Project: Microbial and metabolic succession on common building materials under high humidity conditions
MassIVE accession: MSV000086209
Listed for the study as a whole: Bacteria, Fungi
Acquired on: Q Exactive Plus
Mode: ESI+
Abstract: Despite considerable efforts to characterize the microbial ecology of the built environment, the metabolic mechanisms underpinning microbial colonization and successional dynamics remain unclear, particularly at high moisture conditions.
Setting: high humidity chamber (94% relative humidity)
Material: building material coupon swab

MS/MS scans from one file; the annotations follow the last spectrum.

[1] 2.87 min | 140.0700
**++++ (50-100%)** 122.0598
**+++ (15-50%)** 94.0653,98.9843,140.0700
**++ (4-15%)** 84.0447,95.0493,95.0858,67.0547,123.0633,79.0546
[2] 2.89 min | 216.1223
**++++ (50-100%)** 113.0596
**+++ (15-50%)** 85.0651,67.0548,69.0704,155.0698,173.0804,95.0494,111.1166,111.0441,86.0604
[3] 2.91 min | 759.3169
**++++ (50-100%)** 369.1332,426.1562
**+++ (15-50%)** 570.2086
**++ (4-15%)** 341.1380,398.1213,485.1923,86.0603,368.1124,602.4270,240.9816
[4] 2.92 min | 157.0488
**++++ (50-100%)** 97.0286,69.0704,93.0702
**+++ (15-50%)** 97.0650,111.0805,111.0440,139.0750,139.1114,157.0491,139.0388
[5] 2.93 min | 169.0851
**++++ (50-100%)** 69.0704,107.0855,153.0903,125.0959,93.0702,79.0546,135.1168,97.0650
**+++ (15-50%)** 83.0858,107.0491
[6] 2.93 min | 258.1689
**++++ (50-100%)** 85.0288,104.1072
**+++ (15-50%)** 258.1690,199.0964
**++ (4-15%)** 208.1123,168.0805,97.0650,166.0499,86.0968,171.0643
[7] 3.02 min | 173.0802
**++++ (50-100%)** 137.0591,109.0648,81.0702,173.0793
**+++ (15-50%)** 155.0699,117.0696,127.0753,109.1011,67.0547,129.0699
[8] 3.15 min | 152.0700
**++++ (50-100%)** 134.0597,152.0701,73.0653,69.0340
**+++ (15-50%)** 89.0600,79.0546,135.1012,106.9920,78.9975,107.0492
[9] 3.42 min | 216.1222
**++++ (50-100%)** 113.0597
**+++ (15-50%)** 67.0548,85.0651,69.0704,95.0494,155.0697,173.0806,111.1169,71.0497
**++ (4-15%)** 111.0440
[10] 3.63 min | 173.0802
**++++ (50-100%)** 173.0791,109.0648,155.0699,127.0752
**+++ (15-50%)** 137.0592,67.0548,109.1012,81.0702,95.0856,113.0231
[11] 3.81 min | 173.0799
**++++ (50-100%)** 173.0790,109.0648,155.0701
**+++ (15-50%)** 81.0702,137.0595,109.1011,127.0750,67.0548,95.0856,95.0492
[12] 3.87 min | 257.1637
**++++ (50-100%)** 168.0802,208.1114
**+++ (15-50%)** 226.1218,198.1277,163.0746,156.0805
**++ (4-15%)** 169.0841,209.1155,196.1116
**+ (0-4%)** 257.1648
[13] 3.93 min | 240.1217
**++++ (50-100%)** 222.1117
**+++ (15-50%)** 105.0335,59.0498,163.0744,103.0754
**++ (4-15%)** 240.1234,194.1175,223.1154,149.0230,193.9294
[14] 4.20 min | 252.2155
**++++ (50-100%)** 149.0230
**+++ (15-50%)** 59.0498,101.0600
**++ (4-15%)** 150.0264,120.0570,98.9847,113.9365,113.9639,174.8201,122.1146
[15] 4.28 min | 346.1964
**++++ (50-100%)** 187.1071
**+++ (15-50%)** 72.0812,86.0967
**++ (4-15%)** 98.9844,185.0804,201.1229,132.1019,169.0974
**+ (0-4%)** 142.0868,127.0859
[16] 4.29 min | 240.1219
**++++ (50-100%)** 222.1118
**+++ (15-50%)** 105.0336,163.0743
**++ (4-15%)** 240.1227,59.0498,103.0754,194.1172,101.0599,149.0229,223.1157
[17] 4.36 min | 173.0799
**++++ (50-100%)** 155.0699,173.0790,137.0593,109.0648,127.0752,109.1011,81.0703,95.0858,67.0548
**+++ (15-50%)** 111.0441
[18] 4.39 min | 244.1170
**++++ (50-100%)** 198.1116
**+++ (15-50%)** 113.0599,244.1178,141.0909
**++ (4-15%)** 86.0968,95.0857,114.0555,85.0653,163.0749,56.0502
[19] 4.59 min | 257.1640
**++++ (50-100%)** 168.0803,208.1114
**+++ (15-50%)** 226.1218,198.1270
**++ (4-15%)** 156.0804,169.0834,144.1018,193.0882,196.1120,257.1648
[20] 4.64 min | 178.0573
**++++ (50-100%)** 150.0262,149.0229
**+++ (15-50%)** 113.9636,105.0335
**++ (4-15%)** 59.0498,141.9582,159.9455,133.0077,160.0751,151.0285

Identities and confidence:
1 (140.0700): Likely formula C7H9NO2 ([M+H]+, ion C7H10NO2+). Estimated probability 0.86.
Peak assignments: 67.0547: C5H7+ (loss of C2H3NO2); 79.0546: C6H7+ (loss of CH3NO2); 84.0447: C4H6NO+ (loss of C3H4O); 94.0653: C6H8N+ (loss of CH2O2); 95.0493: C6H7O+ (loss of CH3NO); 122.0598: C7H8NO+ (loss of H2O); 140.0700: precursor
2 (216.1223): Ion formula C10H18NO4+; adduct and structure open. Estimated probability 1.00.
Peak assignments: 67.0548: C5H7+; 69.0704: C5H9+; 85.0651: C5H9O+; 95.0494: C6H7O+; 111.0441: C6H7O2+; 111.1166: C8H15+; 113.0596: C6H9O2+; 155.0698: C8H11O3+ (loss of C2H7NO); 173.0804: C8H13O4+ (loss of C2H5N)
3 (759.3169): No confident match or formula.
4 (157.0488): Ion formula C7H9O4+; adduct and structure open. Estimated probability 0.98.
Peak assignments: 69.0704: C5H9+ (loss of C2O4); 97.0286: C5H5O2+ (loss of C2H4O2); 111.0440: C6H7O2+ (loss of CH2O2); 139.0388: C7H7O3+ (loss of H2O); 157.0491: precursor
5 (169.0851): Likely formula C9H12O3 ([M+H]+, ion C9H13O3+).
Peak assignments: 69.0704: C5H9+; 79.0546: C6H7+ (loss of C3H6O3); 83.0858: C6H11+ (loss of C3H2O3); 93.0702: C7H9+ (loss of C2H4O3); 97.0650: C6H9O+ (loss of C3H4O2); 107.0491: C7H7O+ (loss of C2H6O2); 107.0855: C8H11+ (loss of CH2O3); 125.0959: C8H13O+ (loss of CO2)
6 (258.1689): Lipid: CAR 6:1 (C13H23NO4, [M+H]+).
Peak assignments: 85.0288: C4H5O2+; 86.0968: C5H12N+; 97.0650: C6H9O+; 104.1072: C5H14NO+; 171.0643: C8H11O4+ (loss of C5H13N); 199.0964: C10H15O4+ (loss of C3H9N); 258.1690: precursor
7 (173.0802): Ion formula C8H13O4+; adduct and structure open.
Peak assignments: 67.0547: C5H7+; 81.0702: C6H9+ (loss of C2H4O4); 109.0648: C7H9O+ (loss of CH2O2 + H2O); 127.0753: C7H11O2+ (loss of CH2O2); 137.0591: C8H9O2+ (loss of 2 H2O); 155.0699: C8H11O3+ (loss of H2O); 173.0793: precursor
8 (152.0700): Ion formula C8H10NO2+; adduct and structure open.
Peak assignments: 69.0340: C4H5O+ (loss of C4H5NO); 79.0546: C6H7+ (loss of C2H3NO2); 107.0492: C7H7O+ (loss of CH3NO); 134.0597: C8H8NO+ (loss of H2O); 152.0701: precursor
9 (216.1222): Ion formula C10H18NO4+; adduct and structure open. Estimated probability 1.00.
Peak assignments: 67.0548: C5H7+; 69.0704: C5H9+; 71.0497: C4H7O+; 85.0651: C5H9O+; 95.0494: C6H7O+; 111.0440: C6H7O2+; 111.1169: C8H15+; 113.0597: C6H9O2+; 155.0697: C8H11O3+ (loss of C2H7NO); 173.0806: C8H13O4+ (loss of C2H5N)
10 (173.0802): Ion formula C8H13O4+; adduct and structure open. Estimated probability 0.99.
Peak assignments: 67.0548: C5H7+; 81.0702: C6H9+ (loss of C2H4O4); 95.0856: C7H11+ (loss of CH2O4); 109.0648: C7H9O+ (loss of CH2O2 + H2O); 113.0231: C5H5O3+ (loss of C3H8O); 127.0752: C7H11O2+ (loss of CH2O2); 137.0592: C8H9O2+ (loss of 2 H2O); 155.0699: C8H11O3+ (loss of H2O); 173.0791: precursor
11 (173.0799): Not annotated.
12 (257.1637): Level 2: Chanoclavine-I | C16H20N2O | [M+H]+ | CNC1Cc2c[nH]c3cccc(c23)C1C=C(C)CO. Belongs to Alkaloids and derivatives > Ergoline and derivatives.
Peak assignments: 156.0805: C11H10N+; 168.0802: C12H10N+ (loss of C4H11NO); 196.1116: C14H14N+ (loss of C2H7NO); 198.1277: C14H16N+ (loss of C2H5NO); 208.1114: C15H14N+ (loss of CH7NO); 226.1218: C15H16NO+ (loss of CH5N); 257.1648: precursor
13 (240.1217): Ion formula C12H18NO4+; adduct and structure open.
Peak assignments: 59.0498: C3H7O+; 103.0754: C5H11O2+; 105.0335: C7H5O+; 163.0744: C10H11O2+ (loss of C2H7NO2); 194.1175: C11H16NO2+ (loss of CH2O2); 222.1117: C12H16NO3+ (loss of H2O); 240.1234: precursor
14 (252.2155): Unassigned.
15 (346.1964): Likely formula C15H27N3O6 ([M+H]+, ion C15H28N3O6+). Likely class: Polypeptides.
Ranked candidates for C15H27N3O6 [M+H]+: 0.17 Asp-Val-Leu, CC(C)CC(NC(=O)C(NC(=O)C(N)CC(=O)O)C(C)C)C(=O)O; 0.08 Asp-Val-Ile, CCC(C)C(NC(=O)C(NC(=O)C(N)CC(=O)O)C(C)C)C(=O)O; 0.75 other
Peak assignments: 72.0812: C4H10N+; 86.0967: C5H12N+; 132.1019: C6H14NO2+; 169.0974: C8H13N2O2+; 185.0804: C9H13O4+; 187.1071: C8H15N2O3+; 201.1229: C9H17N2O3+
16 (240.1219): Ion formula C12H18NO4+; adduct and structure open. Estimated probability 0.99.
Peak assignments: 59.0498: C3H7O+; 101.0599: C5H9O2+; 103.0754: C5H11O2+; 105.0336: C7H5O+; 163.0743: C10H11O2+ (loss of C2H7NO2); 194.1172: C11H16NO2+ (loss of CH2O2); 222.1118: C12H16NO3+ (loss of H2O); 240.1227: precursor
17 (173.0799): No annotation.
18 (244.1170): Ion formula C11H18NO5+; adduct and structure open. Estimated probability 0.99.
Peak assignments: 56.0502: C3H6N+; 85.0653: C5H9O+; 86.0968: C5H12N+; 95.0857: C7H11+; 113.0599: C6H9O2+; 114.0555: C5H8NO2+; 141.0909: C8H13O2+; 163.0749: C10H11O2+ (loss of CH7NO3); 198.1116: C10H16NO3+ (loss of CH2O2); 244.1178: precursor
19 (257.1640): Putatively Chanoclavine-I (C16H20N2O, [M+H]+): c1ccc2c3c(c[nH]c13)CC(NC)C2C=C(C)CO. Compound class: Alkaloids and derivatives > Ergoline and derivatives.
Peak assignments: 156.0804: C11H10N+; 168.0803: C12H10N+ (loss of C4H11NO); 196.1120: C14H14N+ (loss of C2H7NO); 198.1270: C14H16N+ (loss of C2H5NO); 208.1114: C15H14N+ (loss of CH7NO); 226.1218: C15H16NO+ (loss of CH5N); 257.1648: precursor
20 (178.0573): Unassigned.
